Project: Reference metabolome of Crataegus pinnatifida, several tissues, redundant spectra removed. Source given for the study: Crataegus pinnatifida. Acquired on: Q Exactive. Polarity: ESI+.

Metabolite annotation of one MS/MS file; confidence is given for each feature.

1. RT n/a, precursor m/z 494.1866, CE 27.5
**major (>20%)** 163.0387 [C9H7O3+] 153.0544 [C8H9O3+] 152.0704 [C8H10NO2+] 145.0493 [C6H9O4+] 127.0389 [C6H7O3+] 121.0284 [C7H5O2+] 106.0654 [C7H8N+] 97.0286 [C5H5O2+] 85.0289 [C4H5O2+] 69.0341 [C4H5O+]
**moderate (5-20%)** 170.0808 [C8H12NO3+] 145.0286 [C9H5O2+] 135.0438 [C8H7O2+] 134.0599 [C8H8NO+] 124.0756 [C7H10NO+] 108.0809 [C7H10N+] 81.0339 [C5H5O+] 61.0292 [C2H5O2+]
-> Composition C20H32NO13+; not identified further. (p = 1.00)

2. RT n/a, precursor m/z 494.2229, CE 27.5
**major (>20%)** 211.0962 [C11H15O4+] 181.0855 [C10H13O3+] 163.0750 [C10H11O2+] 137.0596 [C8H9O2+] 107.0494 [C7H7O+] 97.0288 [C5H5O2+] 89.0601 [C4H9O2+] 85.0289 [C4H5O2+]
**moderate (5-20%)** 165.0908 [C10H13O2+] 149.0596 [C9H9O2+] 135.0804 [C9H11O+] 127.0389 [C6H7O3+] 121.0648 [C8H9O+] 103.0543 [C8H7+] 87.0445 [C4H7O2+] 81.0340 [C5H5O+] 69.0341 [C4H5O+] 59.0499 [C3H7O+]
-> Likely formula C21H32O12 ([M+NH4]+, ion C21H36NO12+). (p = 0.98)

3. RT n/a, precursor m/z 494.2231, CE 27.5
**major (>20%)** 167.0701 [C9H11O3+] 127.0389 [C6H7O3+] 97.0287 [C5H5O2+] 89.0601 [C4H9O2+] 87.0445 [C4H7O2+] 85.0289 [C4H5O2+] 69.0342 [C4H5O+] 59.0499 [C3H7O+]
**moderate (5-20%)** 229.1067 [C11H17O5+] 211.0961 [C11H15O4+] 181.0856 [C10H13O3+] 145.0494 [C6H9O4+] 137.0595 [C8H9O2+] 109.0286 [C6H5O2+] 105.0551 [C4H9O3+] 81.0340 [C5H5O+] 71.0498 [C4H7O+]
**minor (<5%)** 99.0444 [C5H7O2+]
-> Likely formula C21H32O12 ([M+NH4]+, ion C21H36NO12+). (p = 0.99)
